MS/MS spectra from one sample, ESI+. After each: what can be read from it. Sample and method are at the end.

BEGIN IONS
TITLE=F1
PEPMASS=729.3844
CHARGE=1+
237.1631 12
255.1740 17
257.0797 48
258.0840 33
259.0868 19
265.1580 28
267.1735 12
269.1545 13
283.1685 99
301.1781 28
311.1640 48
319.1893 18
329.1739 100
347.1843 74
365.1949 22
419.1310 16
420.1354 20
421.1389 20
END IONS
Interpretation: Composition C40H57O12+; not identified further. Confidence 0.91. Retention time: 268 s.
Peak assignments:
m/z 237.1631 C18H21+
m/z 255.1740 C18H23O+
m/z 257.0797 C15H13O4+
m/z 265.1580 C19H21O+
m/z 267.1735 C19H23O+
m/z 269.1545 C18H21O2+
m/z 283.1685 C19H23O2+
m/z 311.1640 C20H23O3+
m/z 319.1893 C19H27O4+
m/z 329.1739 C20H25O4+
m/z 347.1843 C20H27O5+
m/z 365.1949 C20H29O6+

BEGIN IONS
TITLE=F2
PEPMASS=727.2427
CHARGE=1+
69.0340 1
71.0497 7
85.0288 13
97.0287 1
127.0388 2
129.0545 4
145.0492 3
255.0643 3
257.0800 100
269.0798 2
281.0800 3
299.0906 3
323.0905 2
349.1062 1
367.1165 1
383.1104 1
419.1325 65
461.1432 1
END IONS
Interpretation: C33H43O18+; most likely C33H42O18 as [M+H]+. No structure assigned. Confidence 0.99. Retention time: 268 s.
Peak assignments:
m/z 71.0497 C4H7O+
m/z 85.0288 C4H5O2+
m/z 129.0545 C6H9O3+
m/z 257.0800 C15H13O4+
m/z 419.1325 C21H23O9+

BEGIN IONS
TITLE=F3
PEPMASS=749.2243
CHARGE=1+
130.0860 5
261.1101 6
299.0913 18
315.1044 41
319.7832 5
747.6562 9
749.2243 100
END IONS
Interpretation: C33H42NaO18+; most likely C33H42O18 as [M+Na]+. No structure assigned. Another ion of the same compound would help confirm this. Confidence 0.90. Retention time: 270 s.
Peak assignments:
m/z 261.1101 C13H18NaO4+
m/z 299.0913 C17H15O5+
m/z 315.1044 C12H20NaO8+
m/z 749.2243 precursor

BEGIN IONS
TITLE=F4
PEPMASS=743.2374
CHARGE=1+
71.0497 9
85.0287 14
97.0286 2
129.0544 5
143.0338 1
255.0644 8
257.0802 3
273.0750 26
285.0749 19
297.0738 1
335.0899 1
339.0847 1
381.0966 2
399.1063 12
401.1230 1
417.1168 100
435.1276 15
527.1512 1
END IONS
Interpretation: C33H43O19+; most likely C33H42O19 as [M+H]+. No structure assigned. Confidence 0.91. Retention time: 271 s.
Peak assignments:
m/z 71.0497 C4H7O+
m/z 85.0287 C4H5O2+
m/z 129.0544 C6H9O3+
m/z 255.0644 C15H11O4+
m/z 273.0750 C15H13O5+
m/z 285.0749 C16H13O5+
m/z 399.1063 C21H19O8+
m/z 417.1168 C21H21O9+
m/z 435.1276 C21H23O10+

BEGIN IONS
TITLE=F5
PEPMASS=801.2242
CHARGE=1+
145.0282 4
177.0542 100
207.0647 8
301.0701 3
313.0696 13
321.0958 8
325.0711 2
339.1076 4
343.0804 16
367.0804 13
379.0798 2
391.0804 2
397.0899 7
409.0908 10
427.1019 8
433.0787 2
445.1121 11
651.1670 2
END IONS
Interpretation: [M+H]+ of C38H40O19: isoscoparin 2''-[6-(E)-feruloylglucoside], COc1cc(C=CC(=O)OCC2OC(OC3C(c4c(O)cc5oc(-c6ccc(O)c(OC)c6)cc(=O)c5c4O)OC(CO)C(O)C3O)C(O)C(O)C2O)ccc1O, or an isomer much like it. Likely class: Flavonoids. Confidence 0.96. Retention time: 271 s.
Peak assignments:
m/z 145.0282 C9H5O2+
m/z 177.0542 C10H9O3+
m/z 207.0647 C11H11O4+
m/z 313.0696 C17H13O6+
m/z 321.0958 C16H17O7+
m/z 339.1076 C16H19O8+
m/z 343.0804 C18H15O7+
m/z 367.0804 C20H15O7+
m/z 409.0908 C22H17O8+
m/z 427.1019 C22H19O9+
m/z 445.1121 C22H21O10+

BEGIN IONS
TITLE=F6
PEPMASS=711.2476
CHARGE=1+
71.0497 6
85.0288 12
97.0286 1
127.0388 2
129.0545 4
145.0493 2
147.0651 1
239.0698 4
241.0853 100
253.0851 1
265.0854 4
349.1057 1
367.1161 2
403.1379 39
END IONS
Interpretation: C33H43O17+; most likely C33H42O17 as [M+H]+. No structure assigned. Confidence 0.94. Retention time: 276 s.
Peak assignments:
m/z 71.0497 C4H7O+
m/z 85.0288 C4H5O2+
m/z 241.0853 C15H13O3+
m/z 403.1379 C21H23O8+

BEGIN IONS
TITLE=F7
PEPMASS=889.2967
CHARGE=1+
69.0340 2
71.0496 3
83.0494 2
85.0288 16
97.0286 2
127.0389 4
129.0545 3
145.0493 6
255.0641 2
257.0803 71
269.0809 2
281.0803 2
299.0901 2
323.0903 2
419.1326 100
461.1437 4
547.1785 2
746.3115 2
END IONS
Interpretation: Composition C39H53O23+; not identified further. Likely class: Flavonoids. Confidence 0.97. Retention time: 281 s.
Peak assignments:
m/z 85.0288 C4H5O2+
m/z 145.0493 C6H9O4+
m/z 257.0803 C15H13O4+
m/z 419.1326 C21H23O9+
m/z 461.1437 C23H25O10+

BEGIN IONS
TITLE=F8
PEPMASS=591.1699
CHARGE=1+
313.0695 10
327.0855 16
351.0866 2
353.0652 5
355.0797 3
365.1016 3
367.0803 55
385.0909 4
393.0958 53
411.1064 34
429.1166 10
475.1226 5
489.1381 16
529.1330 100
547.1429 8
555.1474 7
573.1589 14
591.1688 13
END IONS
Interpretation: C28H31O14+; most likely C28H30O14 as [M+H]+. No structure assigned. Likely class: Flavonoids. Confidence 0.80. Retention time: 285 s.
Peak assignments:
m/z 313.0695 C17H13O6+
m/z 327.0855 C18H15O6+
m/z 353.0652 C19H13O7+
m/z 367.0803 C20H15O7+
m/z 385.0909 C20H17O8+
m/z 393.0958 C22H17O7+
m/z 411.1064 C22H19O8+
m/z 429.1166 C22H21O9+
m/z 475.1226 C23H23O11+
m/z 489.1381 C24H25O11+
m/z 529.1330 C26H25O12+
m/z 547.1429 C26H27O13+
m/z 555.1474 C28H27O12+
m/z 573.1589 C28H29O13+
m/z 591.1688 precursor

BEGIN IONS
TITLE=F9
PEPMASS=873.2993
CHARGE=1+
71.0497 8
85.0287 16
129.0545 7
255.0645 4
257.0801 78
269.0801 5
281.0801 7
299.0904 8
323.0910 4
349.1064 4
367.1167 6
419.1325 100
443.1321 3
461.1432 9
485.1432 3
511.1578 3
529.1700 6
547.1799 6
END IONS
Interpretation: C39H53O22+; most likely C39H52O22 as [M+H]+. No structure assigned. Likely class: Flavonoids. Confidence 0.99. Retention time: 287 s.
Peak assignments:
m/z 71.0497 C4H7O+
m/z 85.0287 C4H5O2+
m/z 129.0545 C6H9O3+
m/z 257.0801 C15H13O4+
m/z 269.0801 C16H13O4+
m/z 281.0801 C17H13O4+
m/z 299.0904 C17H15O5+
m/z 323.0910 C19H15O5+
m/z 367.1167 C21H19O6+
m/z 419.1325 C21H23O9+
m/z 461.1432 C23H25O10+
m/z 529.1700 C27H29O11+
m/z 547.1799 C27H31O12+

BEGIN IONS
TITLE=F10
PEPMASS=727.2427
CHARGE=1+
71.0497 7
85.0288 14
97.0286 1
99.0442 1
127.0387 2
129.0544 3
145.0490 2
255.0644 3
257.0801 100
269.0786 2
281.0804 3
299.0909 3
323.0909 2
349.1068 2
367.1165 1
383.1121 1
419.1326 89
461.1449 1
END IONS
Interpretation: C33H43O18+; most likely C33H42O18 as [M+H]+. No structure assigned. Confidence 0.99. Retention time: 292 s.
Peak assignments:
m/z 71.0497 C4H7O+
m/z 85.0288 C4H5O2+
m/z 257.0801 C15H13O4+
m/z 419.1326 C21H23O9+

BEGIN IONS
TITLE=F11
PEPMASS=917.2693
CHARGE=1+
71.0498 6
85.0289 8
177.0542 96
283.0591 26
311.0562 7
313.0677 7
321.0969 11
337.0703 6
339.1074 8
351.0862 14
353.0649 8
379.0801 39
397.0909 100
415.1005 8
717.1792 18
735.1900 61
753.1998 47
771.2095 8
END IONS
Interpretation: Composition C43H49O22+; not identified further. Likely class: Flavonoids. Confidence 0.99. Retention time: 295 s.
Peak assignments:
m/z 71.0498 C4H7O+
m/z 85.0289 C4H5O2+
m/z 177.0542 C10H9O3+
m/z 283.0591 C16H11O5+
m/z 311.0562 C17H11O6+
m/z 321.0969 C16H17O7+
m/z 337.0703 C19H13O6+
m/z 339.1074 C16H19O8+
m/z 351.0862 C20H15O6+
m/z 353.0649 C19H13O7+
m/z 379.0801 C21H15O7+
m/z 397.0909 C21H17O8+
m/z 735.1900 C37H35O16+
m/z 753.1998 C37H37O17+

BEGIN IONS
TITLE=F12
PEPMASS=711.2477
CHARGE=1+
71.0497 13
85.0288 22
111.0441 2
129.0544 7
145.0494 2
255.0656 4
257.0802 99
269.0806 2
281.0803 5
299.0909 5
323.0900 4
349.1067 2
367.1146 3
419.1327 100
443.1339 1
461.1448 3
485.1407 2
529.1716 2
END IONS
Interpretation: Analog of Oxytroflavoside G (COc1cc(O)c2c(=O)c(OC3OC(COC4OC(C)C(O)C(O)C4O)C(O)C(O)C3OC3OC(C)C(O)C(O)C3O)c(-c3ccc(O)cc3)oc2c1); mass difference -43.9898, -CO2. Formula C33H42O17, [M+H]+. The link is tentative. Retention time: 304 s.
Peak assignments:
m/z 71.0497 C4H7O+
m/z 85.0288 C4H5O2+
m/z 111.0441 C6H7O2+
m/z 129.0544 C6H9O3+
m/z 257.0802 C15H13O4+
m/z 419.1327 C21H23O9+

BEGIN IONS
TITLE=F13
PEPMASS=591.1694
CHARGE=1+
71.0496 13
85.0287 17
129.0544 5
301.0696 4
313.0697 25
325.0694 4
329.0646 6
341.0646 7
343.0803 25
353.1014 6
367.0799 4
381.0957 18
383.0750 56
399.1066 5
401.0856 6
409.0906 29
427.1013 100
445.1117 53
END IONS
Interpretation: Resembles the [M+H]+ spectrum of a known compound (CC1OC(c2c(O)cc3oc(-c4ccc(O)cc4)cc(=O)c3c2O)C(OC2OC(C)C(O)C(O)C2O)C(O)C1=O, m/z 561.1603); the precursor differs by +CH2O. Formula C28H30O14, [M+H]+. The formula is firmer than the structure. Retention time: 308 s.
Peak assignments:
m/z 71.0496 C4H7O+
m/z 85.0287 C4H5O2+
m/z 129.0544 C6H9O3+
m/z 301.0696 C16H13O6+
m/z 313.0697 C17H13O6+
m/z 325.0694 C18H13O6+
m/z 329.0646 C17H13O7+
m/z 341.0646 C18H13O7+
m/z 343.0803 C18H15O7+
m/z 353.1014 C20H17O6+
m/z 381.0957 C21H17O7+
m/z 383.0750 C20H15O8+
m/z 399.1066 C21H19O8+
m/z 401.0856 C20H17O9+
m/z 409.0906 C22H17O8+
m/z 427.1013 C22H19O9+
m/z 445.1117 C22H21O10+

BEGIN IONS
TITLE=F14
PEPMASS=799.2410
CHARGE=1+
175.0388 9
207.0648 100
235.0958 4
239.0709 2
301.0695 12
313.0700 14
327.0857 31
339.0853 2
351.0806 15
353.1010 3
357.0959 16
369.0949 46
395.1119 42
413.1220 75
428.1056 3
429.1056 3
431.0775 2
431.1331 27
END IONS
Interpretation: C39H43O18+; most likely C39H42O18 as [M+H]+. No structure assigned. Likely class: Flavonoids. Confidence 0.99. Retention time: 310 s.
Possible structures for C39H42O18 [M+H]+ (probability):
COc1cc(-c2cc(=O)c3c(O)c(C4CC(O)C(O)C(C)O4)c(OC4OC(COC(=O)C=Cc5cc(OC)c(O)c(OC)c5)C(O)C(O)C4O)cc3o2)ccc1O (in silico): 0.12
other: 0.88
Peak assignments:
m/z 175.0388 C10H7O3+
m/z 207.0648 C11H11O4+
m/z 235.0958 C13H15O4+
m/z 301.0695 C16H13O6+
m/z 313.0700 C17H13O6+
m/z 327.0857 C18H15O6+
m/z 357.0959 C19H17O7+
m/z 395.1119 C22H19O7+
m/z 413.1220 C22H21O8+
m/z 431.1331 C22H23O9+

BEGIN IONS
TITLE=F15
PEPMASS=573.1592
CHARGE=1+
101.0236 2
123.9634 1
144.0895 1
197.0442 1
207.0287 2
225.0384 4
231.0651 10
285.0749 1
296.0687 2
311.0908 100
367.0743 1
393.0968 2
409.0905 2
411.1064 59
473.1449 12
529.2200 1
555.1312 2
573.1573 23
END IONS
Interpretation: Tentative composition C28H29O13+. Another ion of the same compound would help confirm this. Confidence 0.89. Retention time: 314 s.
Peak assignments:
m/z 225.0384 C10H9O6+
m/z 231.0651 C13H11O4+
m/z 311.0908 C18H15O5+
m/z 411.1064 C22H19O8+
m/z 473.1449 C24H25O10+
m/z 573.1573 precursor

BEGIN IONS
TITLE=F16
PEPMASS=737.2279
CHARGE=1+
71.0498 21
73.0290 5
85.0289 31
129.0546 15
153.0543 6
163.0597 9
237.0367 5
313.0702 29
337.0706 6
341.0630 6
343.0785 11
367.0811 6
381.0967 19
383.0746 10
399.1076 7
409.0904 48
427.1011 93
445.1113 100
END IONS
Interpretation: C34H41O18+; most likely C34H40O18 as [M+H]+. No structure assigned. Likely class: Flavonoids. Confidence 0.97. Retention time: 317 s.
Peak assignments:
m/z 71.0498 C4H7O+
m/z 73.0290 C3H5O2+
m/z 85.0289 C4H5O2+
m/z 129.0546 C6H9O3+
m/z 153.0543 C8H9O3+
m/z 163.0597 C6H11O5+
m/z 313.0702 C17H13O6+
m/z 337.0706 C19H13O6+
m/z 367.0811 C20H15O7+
m/z 381.0967 C21H17O7+
m/z 383.0746 C20H15O8+
m/z 399.1076 C21H19O8+
m/z 409.0904 C22H17O8+
m/z 427.1011 C22H19O9+
m/z 445.1113 C22H21O10+

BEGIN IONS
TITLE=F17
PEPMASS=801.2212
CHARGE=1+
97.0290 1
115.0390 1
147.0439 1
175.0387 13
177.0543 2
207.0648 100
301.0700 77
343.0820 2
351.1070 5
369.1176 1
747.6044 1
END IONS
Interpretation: Composition C38H41O19+; not identified further. Likely class: Flavonoids. Confidence 0.99. Retention time: 319 s.
Peak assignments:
m/z 175.0387 C10H7O3+
m/z 207.0648 C11H11O4+
m/z 301.0700 C16H13O6+
m/z 351.1070 C17H19O8+

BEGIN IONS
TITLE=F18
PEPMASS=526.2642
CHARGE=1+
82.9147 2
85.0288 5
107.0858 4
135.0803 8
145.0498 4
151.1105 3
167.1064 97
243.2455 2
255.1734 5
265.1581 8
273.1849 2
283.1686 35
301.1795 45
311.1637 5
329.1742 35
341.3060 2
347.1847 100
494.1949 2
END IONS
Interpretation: C26H40NO10+; most likely C26H36O10 as [M+NH4]+. No structure assigned. Confidence 0.95. Retention time: 319 s.
Peak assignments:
m/z 85.0288 C4H5O2+
m/z 107.0858 C8H11+
m/z 135.0803 C9H11O+
m/z 167.1064 C10H15O2+
m/z 255.1734 C18H23O+
m/z 265.1581 C19H21O+
m/z 283.1686 C19H23O2+
m/z 301.1795 C19H25O3+
m/z 329.1742 C20H25O4+
m/z 347.1847 C20H27O5+

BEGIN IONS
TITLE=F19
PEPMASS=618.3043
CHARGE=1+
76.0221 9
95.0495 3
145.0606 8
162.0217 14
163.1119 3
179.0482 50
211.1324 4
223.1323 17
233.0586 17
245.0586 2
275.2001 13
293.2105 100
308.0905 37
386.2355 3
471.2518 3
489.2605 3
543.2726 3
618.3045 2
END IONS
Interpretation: C28H48N3O10S+; most likely C28H47N3O10S as [M+H]+. No structure assigned. Likely class: Carboxylic acids and derivatives. Confidence 0.90. Retention time: 321 s.
Peak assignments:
m/z 76.0221 C2H6NS+
m/z 145.0606 C5H9N2O3+
m/z 162.0217 C5H8NO3S+
m/z 179.0482 C5H11N2O3S+
m/z 211.1324 C12H19O3+
m/z 223.1323 C13H19O3+
m/z 275.2001 C18H27O2+
m/z 293.2105 C18H29O3+
m/z 618.3045 precursor

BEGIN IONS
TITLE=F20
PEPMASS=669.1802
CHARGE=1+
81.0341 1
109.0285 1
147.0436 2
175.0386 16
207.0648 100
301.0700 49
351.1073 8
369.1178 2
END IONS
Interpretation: Composition C33H33O15+; not identified further. Confidence 1.00. Retention time: 321 s.
Peak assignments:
m/z 175.0386 C10H7O3+
m/z 207.0648 C11H11O4+
m/z 301.0700 C16H13O6+
m/z 351.1073 C17H19O8+

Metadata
Source: Senna alexandrina
Instrument: Orbitrap Fusion
Setting: botanical garden, adult live plants
Material: flower
Dataset: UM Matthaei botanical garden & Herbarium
Keywords: Plant peptides
Repository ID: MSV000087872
